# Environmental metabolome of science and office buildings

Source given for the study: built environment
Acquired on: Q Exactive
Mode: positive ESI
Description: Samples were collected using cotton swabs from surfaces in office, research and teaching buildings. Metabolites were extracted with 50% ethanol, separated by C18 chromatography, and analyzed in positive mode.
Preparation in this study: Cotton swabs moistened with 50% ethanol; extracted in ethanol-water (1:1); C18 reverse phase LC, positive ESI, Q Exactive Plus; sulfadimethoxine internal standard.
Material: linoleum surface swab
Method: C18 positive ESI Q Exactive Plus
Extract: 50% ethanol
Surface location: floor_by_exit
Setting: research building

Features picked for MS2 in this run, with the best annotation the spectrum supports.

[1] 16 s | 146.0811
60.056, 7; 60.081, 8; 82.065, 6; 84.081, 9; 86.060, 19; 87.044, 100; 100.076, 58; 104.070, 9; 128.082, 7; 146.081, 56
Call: C6H12NO3+; most likely C6H11NO3 as [M+H]+. No structure assigned. Likely class: Carboxylic acids and derivatives.
Peak formulas, by exact mass: 60.081 C3H10N+ loss of C3H2O3; 82.065 C5H8N+ loss of CH2O2 + H2O; 84.081 C5H10N+ loss of CH2O3; 86.060 C4H8NO+ loss of C2H4O2; 87.044 C4H7O2+ loss of C2H5NO; 100.076 C5H10NO+ loss of CH2O2; 104.070 C4H10NO2+ loss of C2H2O; 146.081 C6H12NO3+ precursor
Ranked candidates for C6H11NO3 [M+H]+: CN1CC(O)CC1C(=O)O: 0.11; O=C(O)C1CCC(O)CN1: 0.03; none of these: 0.86

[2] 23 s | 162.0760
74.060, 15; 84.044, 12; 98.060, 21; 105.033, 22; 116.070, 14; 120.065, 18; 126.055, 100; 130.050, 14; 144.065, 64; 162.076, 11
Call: The ion is C6H12NO4+.
Peak formulas, by exact mass: 74.060 C3H8NO+ loss of C3H4O3; 84.044 C4H6NO+ loss of C2H6O3; 98.060 C5H8NO+ loss of CH2O2 + H2O; 116.070 C5H10NO2+ loss of CH2O2; 120.065 C4H10NO3+ loss of C2H2O; 126.055 C6H8NO2+ loss of 2 H2O; 130.050 C5H8NO3+ loss of CH4O; 144.065 C6H10NO3+ loss of H2O; 162.076 C6H12NO4+ precursor

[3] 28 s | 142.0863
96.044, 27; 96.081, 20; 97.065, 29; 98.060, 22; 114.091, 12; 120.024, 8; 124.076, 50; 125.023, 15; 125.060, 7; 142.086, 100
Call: The ion is C7H12NO2+.
Peak formulas, by exact mass: 96.044 C5H6NO+ loss of C2H6O; 96.081 C6H10N+ loss of CH2O2; 97.065 C6H9O+ loss of CH3NO; 98.060 C5H8NO+ loss of C2H4O; 114.091 C6H12NO+ loss of CO; 124.076 C7H10NO+ loss of H2O; 125.060 C7H9O2+ loss of NH3; 142.086 C7H12NO2+ precursor

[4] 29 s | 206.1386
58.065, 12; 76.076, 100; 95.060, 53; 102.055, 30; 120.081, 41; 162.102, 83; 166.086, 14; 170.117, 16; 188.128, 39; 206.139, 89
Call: The ion is C9H20NO4+. Likely class: Fatty Acyls.
Peak formulas, by exact mass: 58.065 C3H8N+; 76.076 C3H10NO+; 102.055 C4H8NO2+; 120.081 C8H10N+ loss of CH10O4; 170.117 C9H16NO2+ loss of 2 H2O; 188.128 C9H18NO3+ loss of H2O; 206.139 C9H20NO4+ precursor

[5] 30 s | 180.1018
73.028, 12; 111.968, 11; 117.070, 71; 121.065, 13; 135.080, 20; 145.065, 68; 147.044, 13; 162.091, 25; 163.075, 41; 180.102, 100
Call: The ion is C10H14NO2+.
Peak formulas, by exact mass: 73.028 C3H5O2+; 117.070 C9H9+ loss of CH5NO2; 121.065 C8H9O+ loss of C2H5NO; 135.080 C9H11O+ loss of CH3NO; 145.065 C10H9O+ loss of H2O + NH3; 162.091 C10H12NO+ loss of H2O; 163.075 C10H11O2+ loss of NH3; 180.102 C10H14NO2+ precursor

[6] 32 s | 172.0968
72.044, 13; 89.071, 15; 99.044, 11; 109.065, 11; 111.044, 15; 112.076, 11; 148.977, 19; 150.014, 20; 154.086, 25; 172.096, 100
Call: The ion is C8H14NO3+.
Peak formulas, by exact mass: 99.044 C5H7O2+ loss of C3H7NO; 109.065 C7H9O+ loss of CH5NO2; 111.044 C6H7O2+ loss of C2H7NO; 154.086 C8H12NO2+ loss of H2O; 172.096 C8H14NO3+ precursor

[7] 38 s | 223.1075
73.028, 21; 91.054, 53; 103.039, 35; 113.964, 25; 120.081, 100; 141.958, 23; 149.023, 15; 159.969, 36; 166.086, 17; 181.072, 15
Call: C11H15N2O3+; most likely C11H14N2O3 as [M+H]+. No structure assigned. Likely class: Carboxylic acids and derivatives.
Peak formulas, by exact mass: 73.028 C3H5O2+; 91.054 C7H7+; 103.039 C4H7O3+; 120.081 C8H10N+; 149.023 C8H5O3+ loss of C3H10N2; 166.086 C9H12NO2+ loss of C2H3NO
Ranked candidates for C11H14N2O3 [M+H]+: Glycyl-phenylalanine, NCC(=O)NC(Cc1ccccc1)C(=O)O: 0.28; 2-(methylcarbamoylamino)-3-phenylpropanoic acid, CNC(=O)NC(Cc1ccccc1)C(=O)O: 0.04; none of these: 0.68

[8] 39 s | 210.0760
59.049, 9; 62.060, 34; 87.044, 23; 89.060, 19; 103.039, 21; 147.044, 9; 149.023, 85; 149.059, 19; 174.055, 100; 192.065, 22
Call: The ion is C10H12NO4+.
Peak formulas, by exact mass: 59.049 C3H7O+; 62.060 C2H8NO+; 87.044 C4H7O2+; 89.060 C4H9O2+; 103.039 C4H7O3+; 147.044 C9H7O2+ loss of CH5NO2; 149.023 C8H5O3+ loss of C2H7NO; 149.059 C9H9O2+ loss of CH3NO2; 174.055 C10H8NO2+ loss of 2 H2O; 192.065 C10H10NO3+ loss of H2O

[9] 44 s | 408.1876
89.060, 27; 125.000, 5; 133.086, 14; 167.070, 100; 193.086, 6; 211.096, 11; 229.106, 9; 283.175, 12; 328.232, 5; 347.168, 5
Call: C17H30NO10+; most likely C17H26O10 as [M+NH4]+. No structure assigned.
Peak formulas, by exact mass: 89.060 C4H9O2+; 167.070 C9H11O3+; 193.086 C11H13O3+; 211.096 C11H15O4+; 229.106 C11H17O5+; 283.175 C12H27O7+
Ranked candidates for C17H26O10 [M+NH4]+: COc1cc(CC(O)CO)cc(OC)c1OC1OC(CO)C(O)C(O)C1O: 0.52; Todatriol glucoside, COc1cc(CC(O)COC2OC(CO)C(O)C(O)C2O)cc(O)c1OC: 0.10; COc1cc(CC(O)COC2OC(CO)C(O)C(O)C2O)cc(OC)c1O: 0.06; none of these: 0.32

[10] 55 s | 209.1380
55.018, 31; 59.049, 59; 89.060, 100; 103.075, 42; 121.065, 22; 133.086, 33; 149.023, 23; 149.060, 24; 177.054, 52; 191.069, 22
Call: C9H21O5+; most likely C9H20O5 as [M+H]+. No structure assigned.
Peak formulas, by exact mass: 55.018 C3H3O+; 59.049 C3H7O+; 89.060 C4H9O2+; 103.075 C5H11O2+; 121.065 C8H9O+ loss of CH12O4
Ranked candidates for C9H20O5 [M+H]+: COCCOCCOCCOCCO: 0.14; 3-[2-[2-(2-hydroxyethoxy)ethoxy]ethoxy]propan-1-ol, OCCCOCCOCCOCCO (in silico): 0.03; none of these: 0.83

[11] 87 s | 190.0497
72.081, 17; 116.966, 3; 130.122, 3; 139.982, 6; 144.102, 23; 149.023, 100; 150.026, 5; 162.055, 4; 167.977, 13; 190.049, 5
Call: The ion is C10H8NO3+. This ion alone may not settle the call.
Peak formulas, by exact mass: 149.023 C8H5O3+ loss of C2H3N; 190.049 C10H8NO3+ precursor

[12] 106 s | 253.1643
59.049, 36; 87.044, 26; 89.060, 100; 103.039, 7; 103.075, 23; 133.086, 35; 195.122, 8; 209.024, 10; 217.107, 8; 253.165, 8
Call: C11H25O6+; most likely C11H24O6 as [M+H]+. No structure assigned. Likely class: Organooxygen compounds.
Peak formulas, by exact mass: 59.049 C3H7O+; 87.044 C4H7O2+; 89.060 C4H9O2+; 103.039 C4H7O3+; 103.075 C5H11O2+; 195.122 C8H19O5+ loss of C3H6O; 253.165 C11H25O6+ precursor

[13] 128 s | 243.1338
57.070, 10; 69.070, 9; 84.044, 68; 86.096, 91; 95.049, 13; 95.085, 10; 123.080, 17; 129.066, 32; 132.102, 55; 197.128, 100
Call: C11H19N2O4+; most likely C11H18N2O4 as [M+H]+. No structure assigned. Likely class: Carboxylic acids and derivatives.
Peak formulas, by exact mass: 57.070 C4H9+; 69.070 C5H9+; 84.044 C4H6NO+; 86.096 C5H12N+; 95.049 C6H7O+; 95.085 C7H11+; 123.080 C8H11O+; 129.066 C5H9N2O2+; 132.102 C6H14NO2+; 197.128 C10H17N2O2+ loss of CH2O2
Ranked candidates for C11H18N2O4 [M+H]+: Pyroglutamylleucine, CC(C)CC(NC(=O)C1CCC(=O)N1)C(=O)O: 0.13; CC(C)CC1NC(=O)C(CCC(=O)O)NC1=O: 0.03; none of these: 0.84

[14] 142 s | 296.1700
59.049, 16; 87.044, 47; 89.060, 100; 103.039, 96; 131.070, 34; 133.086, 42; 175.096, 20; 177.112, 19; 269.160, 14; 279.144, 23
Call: C12H26NO7+; most likely C12H22O7 as [M+NH4]+. No structure assigned.
Peak formulas, by exact mass: 59.049 C3H7O+; 87.044 C4H7O2+; 89.060 C4H9O2+; 103.039 C4H7O3+; 131.070 C6H11O3+; 175.096 C8H15O4+; 177.112 C8H17O4+; 269.160 C11H25O7+ loss of HCN; 279.144 C12H23O7+ loss of NH3
Ranked candidates for C12H22O7 [M+NH4]+: 1,4,7,10,13,16-hexaoxacyclooctadecan-2-one, O=C1COCCOCCOCCOCCOCCO1: 0.49; none of these: 0.51

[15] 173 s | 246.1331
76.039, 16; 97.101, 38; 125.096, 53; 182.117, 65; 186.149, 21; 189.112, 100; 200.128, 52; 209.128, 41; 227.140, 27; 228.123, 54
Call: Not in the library, but it fragments like Suberyl glycine (O=C(O)CCCCCCC(O)=NCC(=O)O) offset by +14.0157 = +CH2. Ion C11H20NO5+, neutral C11H19NO5. The scaffold is a hypothesis.
Peak formulas, by exact mass: 76.039 C2H6NO2+; 97.101 C7H13+; 125.096 C8H13O+; 182.117 C10H16NO2+ loss of CH2O2 + H2O; 189.112 C9H17O4+ loss of C2H3NO; 200.128 C10H18NO3+ loss of CH2O2; 228.123 C11H18NO4+ loss of H2O

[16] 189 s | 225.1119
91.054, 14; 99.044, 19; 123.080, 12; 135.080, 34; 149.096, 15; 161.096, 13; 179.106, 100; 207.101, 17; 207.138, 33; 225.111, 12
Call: The ion is C12H17O4+.
Peak formulas, by exact mass: 91.054 C7H7+; 99.044 C5H7O2+; 123.080 C8H11O+; 135.080 C9H11O+ loss of C3H6O3; 149.096 C10H13O+ loss of C2H4O3; 161.096 C11H13O+ loss of CH2O2 + H2O; 179.106 C11H15O2+ loss of CH2O2; 207.101 C12H15O3+ loss of H2O; 225.111 C12H17O4+ precursor

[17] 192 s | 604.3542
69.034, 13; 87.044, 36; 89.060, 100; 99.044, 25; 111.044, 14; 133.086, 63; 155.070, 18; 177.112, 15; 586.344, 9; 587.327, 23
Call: C26H54NO14+; most likely C26H50O14 as [M+NH4]+. No structure assigned.
Peak formulas, by exact mass: 69.034 C4H5O+; 87.044 C4H7O2+; 89.060 C4H9O2+; 99.044 C5H7O2+; 111.044 C6H7O2+; 155.070 C8H11O3+; 177.112 C8H17O4+; 586.344 C26H52NO13+ loss of H2O; 587.327 C26H51O14+ loss of NH3

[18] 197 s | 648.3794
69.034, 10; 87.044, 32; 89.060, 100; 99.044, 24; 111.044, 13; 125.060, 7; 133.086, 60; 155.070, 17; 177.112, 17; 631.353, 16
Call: C28H58NO15+; most likely C28H54O15 as [M+NH4]+. No structure assigned.
Peak formulas, by exact mass: 69.034 C4H5O+; 87.044 C4H7O2+; 89.060 C4H9O2+; 99.044 C5H7O2+; 111.044 C6H7O2+; 125.060 C7H9O2+; 155.070 C8H11O3+; 177.112 C8H17O4+; 631.353 C28H55O15+ loss of NH3
Ranked candidates for C28H54O15 [M+NH4]+: OCCOCCOCCOCCOCCOCCOC1COC2C(OCCOCCOCCOCCOCCO)COC12 (in silico): 0.14; none of these: 0.86

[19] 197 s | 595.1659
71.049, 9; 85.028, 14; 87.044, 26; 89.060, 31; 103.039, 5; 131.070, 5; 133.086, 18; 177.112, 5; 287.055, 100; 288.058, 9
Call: The ion is C27H31O15+.
Peak formulas, by exact mass: 71.049 C4H7O+; 85.028 C4H5O2+; 87.044 C4H7O2+; 89.060 C4H9O2+; 103.039 C4H7O3+; 131.070 C6H11O3+; 177.112 C8H17O4+; 287.055 C15H11O6+

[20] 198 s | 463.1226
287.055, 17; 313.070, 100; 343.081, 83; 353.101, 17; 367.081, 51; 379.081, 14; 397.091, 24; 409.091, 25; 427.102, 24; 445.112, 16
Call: The ion is C22H23O11+. Likely class: Flavonoids.
Peak formulas, by exact mass: 287.055 C15H11O6+; 313.070 C17H13O6+; 343.081 C18H15O7+; 353.101 C20H17O6+; 367.081 C20H15O7+ loss of C2H8O4; 379.081 C21H15O7+ loss of CH8O4; 397.091 C21H17O8+ loss of CH6O3; 409.091 C22H17O8+ loss of 3 H2O; 427.102 C22H19O9+ loss of 2 H2O; 445.112 C22H21O10+ loss of H2O
